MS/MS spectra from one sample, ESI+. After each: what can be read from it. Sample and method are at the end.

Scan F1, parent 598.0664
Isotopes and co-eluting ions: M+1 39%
1. <mz>97.029</mz><i>100</i> (C5H5O2+)
2. <mz>227.067</mz><i>4</i>
3. <mz>176.994</mz><i>4</i> (C5H6O5P+)
4. <mz>113.036</mz><i>4</i>
5. <mz>175.040</mz><i>2</i>
6. <mz>556.663</mz><i>2</i>
7. <mz>449.733</mz><i>2</i>
8. <mz>97.003</mz><i>2</i>
9. <mz>267.186</mz><i>2</i>
10. <mz>159.820</mz><i>2</i>
11. <mz>53.073</mz><i>1</i>
Annotation: Ion C15H26N3O18P2+, likely [M+NH4]+ of C15H22N2O18P2; structure open. Class: Pyrimidine nucleotides. (p = 0.96). Retention 11.7 min. Energy setting: 35.
Ranked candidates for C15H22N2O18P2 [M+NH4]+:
Uridine 5'-diphosphoglucuronic acid, O=C(O)C1OC(OP(=O)(O)OP(=O)(O)OCC2OC(n3ccc(=O)[nH]c3=O)C(O)C2O)C(O)C(O)C1O 0.30
O=CC(O)C(O)C(O)C(O)C(=O)OP(=O)(OCC1OC(n2ccc(=O)[nH]c2=O)C(O)C1O)OP(=O)(O)O 0.07
O=C(O)C1OC(OC2C(COP(=O)(O)OP(=O)(O)O)OC(n3ccc(=O)[nH]c3=O)C2O)C(O)C(O)C1O 0.06
O=C(O)C1OC(O)C(OP(=O)(O)OP(=O)(O)OCC2OC(n3ccc(=O)[nH]c3=O)C(O)C2O)C(O)C1O 0.05
not listed 0.52

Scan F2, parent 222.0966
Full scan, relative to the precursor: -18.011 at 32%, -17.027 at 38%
1. <mz>169.050</mz><i>100</i> (C8H9O4+ (loss of 2 H2O + NH3))
2. <mz>187.061</mz><i>87</i> (C8H11O5+ (loss of H2O + NH3))
3. <mz>141.055</mz><i>42</i> (C7H9O3+ (loss of CH7NO3))
4. <mz>57.059</mz><i>19</i>
Annotation: Ion formula C8H16NO6+; adduct and structure open. (p = 0.99). Retention 10.5 min. Energy setting: 35.
Ranked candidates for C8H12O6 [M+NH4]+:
pentane-1,3,5-tricarboxylic acid, O=C(O)CCC(CCC(=O)O)C(=O)O 0.11
not listed 0.89

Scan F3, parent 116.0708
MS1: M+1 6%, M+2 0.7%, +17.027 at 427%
1. <mz>58.066</mz><i>100</i> (C3H8N+ (loss of C2H2O2))
2. <mz>59.074</mz><i>93</i>
3. <mz>72.081</mz><i>47</i> (C4H10N+ (loss of CO2))
4. <mz>72.072</mz><i>9</i>
5. <mz>70.066</mz><i>7</i> (C4H8N+ (loss of CH2O2))
6. <mz>55.037</mz><i>7</i>
Annotation: Ion formula C5H10NO2+; adduct and structure open. (p = 1.00). Retention 11.2 min. Energy setting: 35.
Ranked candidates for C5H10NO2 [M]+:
C[N+](C)(C)C(=O)C=O (in silico) 0.09
C[N+](C)(C)C1OC1=O (in silico) 0.03
not listed 0.88

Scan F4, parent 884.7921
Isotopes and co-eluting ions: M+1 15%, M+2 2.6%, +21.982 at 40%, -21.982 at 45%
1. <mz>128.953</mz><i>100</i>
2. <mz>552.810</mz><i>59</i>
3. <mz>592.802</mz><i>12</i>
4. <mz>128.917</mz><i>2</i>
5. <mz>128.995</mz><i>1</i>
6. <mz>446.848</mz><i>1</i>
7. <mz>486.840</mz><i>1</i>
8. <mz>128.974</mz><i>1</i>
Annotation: No confident match or formula. Retention 18.1 min. Energy setting: 35.

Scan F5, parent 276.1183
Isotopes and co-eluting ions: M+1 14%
1. <mz>130.050</mz><i>100</i> (C5H8NO3+)
2. <mz>84.045</mz><i>33</i> (C4H6NO+)
3. <mz>147.076</mz><i>28</i> (C5H11N2O3+)
4. <mz>101.071</mz><i>8</i> (C4H9N2O+)
5. <mz>168.065</mz><i>5</i> (C8H10NO3+)
6. <mz>234.185</mz><i>5</i>
7. <mz>241.082</mz><i>4</i>
8. <mz>102.055</mz><i>4</i>
9. <mz>196.061</mz><i>4</i>
10. <mz>213.086</mz><i>3</i>
11. <mz>242.066</mz><i>2</i>
12. <mz>195.076</mz><i>2</i>
13. <mz>148.060</mz><i>2</i>
14. <mz>258.108</mz><i>2</i>
15. <mz>129.066</mz><i>2</i>
16. <mz>130.090</mz><i>2</i>
17. <mz>259.092</mz><i>2</i>
Annotation: Ion formula C10H18N3O6+; adduct and structure open. (p = 1.00). Retention 8.5 min. Energy setting: 35.

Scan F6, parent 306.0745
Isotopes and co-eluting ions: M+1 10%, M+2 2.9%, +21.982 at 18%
1. <mz>76.040</mz><i>100</i> (C2H6NO2+)
2. <mz>130.050</mz><i>87</i> (C5H8NO3+)
3. <mz>213.033</mz><i>72</i> (C8H9N2O3S+ (loss of C2H7NO3))
4. <mz>84.045</mz><i>70</i> (C4H6NO+)
5. <mz>148.061</mz><i>58</i> (C5H10NO4+)
6. <mz>88.040</mz><i>55</i> (C3H6NO2+)
7. <mz>185.039</mz><i>52</i> (C7H9N2O2S+)
8. <mz>177.034</mz><i>44</i> (C5H9N2O3S+)
9. <mz>74.007</mz><i>43</i> (C2H4NS+)
10. <mz>131.046</mz><i>43</i> (C4H7N2O3+)
11. <mz>102.002</mz><i>40</i> (C3H4NOS+)
12. <mz>185.057</mz><i>37</i> (C7H9N2O4+)
13. <mz>120.012</mz><i>26</i> (C3H6NO2S+)
14. <mz>231.045</mz><i>17</i>
15. <mz>102.055</mz><i>16</i> (C4H8NO2+)
16. <mz>167.028</mz><i>15</i> (C7H7N2OS+)
17. <mz>131.027</mz><i>15</i> (C4H7N2OS+)
18. <mz>242.060</mz><i>13</i> (C9H12N3O3S+ (loss of CH2O2 + H2O))
Annotation: Ion formula C10H16N3O6S+; adduct and structure open. (p = 0.94). Retention 11.2 min. Energy setting: 35.

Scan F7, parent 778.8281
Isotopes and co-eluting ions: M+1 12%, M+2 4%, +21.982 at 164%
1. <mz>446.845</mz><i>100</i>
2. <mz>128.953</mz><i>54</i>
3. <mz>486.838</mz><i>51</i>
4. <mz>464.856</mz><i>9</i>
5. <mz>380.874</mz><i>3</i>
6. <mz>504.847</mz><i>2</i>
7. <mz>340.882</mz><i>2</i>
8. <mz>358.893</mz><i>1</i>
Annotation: Unknown. Retention 18.5 min. Energy setting: 35.

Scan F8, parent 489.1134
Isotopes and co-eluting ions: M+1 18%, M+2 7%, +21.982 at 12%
1. <mz>264.039</mz><i>100</i>
2. <mz>184.073</mz><i>97</i> (C5H15NO4P+ phosphocholine head group)
3. <mz>226.082</mz><i>5</i> (C9H12N3O4+ (*CC1OC(n2ccc(N)nc2=O)C(O)C1O))
4. <mz>112.051</mz><i>4</i> (C4H6N3O+ (*n1ccc(N)nc1=O))
5. <mz>280.095</mz><i>3</i>
6. <mz>360.060</mz><i>3</i>
7. <mz>264.010</mz><i>3</i>
8. <mz>263.997</mz><i>2</i>
9. <mz>212.095</mz><i>2</i>
10. <mz>86.097</mz><i>2</i>
11. <mz>218.065</mz><i>2</i>
12. <mz>245.167</mz><i>2</i>
13. <mz>314.309</mz><i>2</i>
14. <mz>57.010</mz><i>1</i>
15. <mz>69.067</mz><i>1</i>
Annotation: Putatively Citicoline (C14H27N4O11P2, [M]+): Nc1ccn(C2OC(COP(=O)(O)OP(=O)(O)OCC[N+](C)(C)C)C(O)C2O)c(=O)n1. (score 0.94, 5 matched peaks). Retention 8.3 min. Energy setting: 35.

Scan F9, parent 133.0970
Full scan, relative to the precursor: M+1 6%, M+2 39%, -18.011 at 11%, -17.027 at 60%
1. <mz>116.071</mz><i>100</i> (C5H10NO2+ (loss of NH3))
2. <mz>70.066</mz><i>89</i> (C4H8N+ (loss of CH5NO2))
3. <mz>88.022</mz><i>43</i>
4. <mz>98.061</mz><i>28</i> (C5H8NO+ (loss of H2O + NH3))
5. <mz>115.087</mz><i>15</i> (C5H11N2O+ (loss of H2O))
6. <mz>59.930</mz><i>7</i>
7. <mz>72.081</mz><i>7</i> (C4H10N+ (loss of CH3NO2))
8. <mz>63.085</mz><i>6</i>
Annotation: Ion C5H13N2O2+, likely [M+H]+ of C5H12N2O2; structure open. Class: Carboxylic acids and derivatives. (p = 0.93). Retention 12.1 min. Energy setting: 35.
Ranked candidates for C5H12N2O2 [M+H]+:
Ornithine, NCCCC(N)C(=O)O 0.26
not listed 0.74

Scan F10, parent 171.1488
1. <mz>125.107</mz><i>100</i> (C7H13N2+ (loss of C2H6O))
2. <mz>171.149</mz><i>93</i> (C9H19N2O+ precursor)
3. <mz>89.071</mz><i>45</i> (C3H9N2O+ (loss of C6H10))
4. <mz>130.958</mz><i>36</i>
5. <mz>72.045</mz><i>28</i> (C3H6NO+ (loss of C6H13N))
6. <mz>146.925</mz><i>23</i>
7. <mz>154.086</mz><i>11</i>
8. <mz>128.953</mz><i>10</i>
9. <mz>83.086</mz><i>9</i> (C6H11+ (loss of C3H8N2O))
10. <mz>142.086</mz><i>6</i>
11. <mz>153.102</mz><i>5</i>
12. <mz>114.092</mz><i>4</i> (C6H12NO+ (loss of C3H7N))
13. <mz>126.091</mz><i>4</i> (C7H12NO+ (loss of C2H7N))
14. <mz>108.081</mz><i>4</i>
15. <mz>114.009</mz><i>3</i>
16. <mz>85.082</mz><i>3</i>
17. <mz>75.934</mz><i>3</i>
Annotation: Ion C9H19N2O+, likely [M+H]+ of C9H18N2O; structure open. (p = 0.93). Retention 19.0 min. Energy setting: 35.
Ranked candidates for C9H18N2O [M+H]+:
3-Cyclohexyl-1,1-dimethylurea, CN(C)C(=O)NC1CCCCC1 0.21
not listed 0.79

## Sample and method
Species: Mus musculus
MS platform: Thermo Q Exactive Orbitrap
Time: embryonic day 10
Genotype: Akita diabetic dam
Treatment: 13C-glucose infusion of dam for 3 hours
Material: fetal heart
Health: diabetic pregnancy (hyperglycemic)
Study: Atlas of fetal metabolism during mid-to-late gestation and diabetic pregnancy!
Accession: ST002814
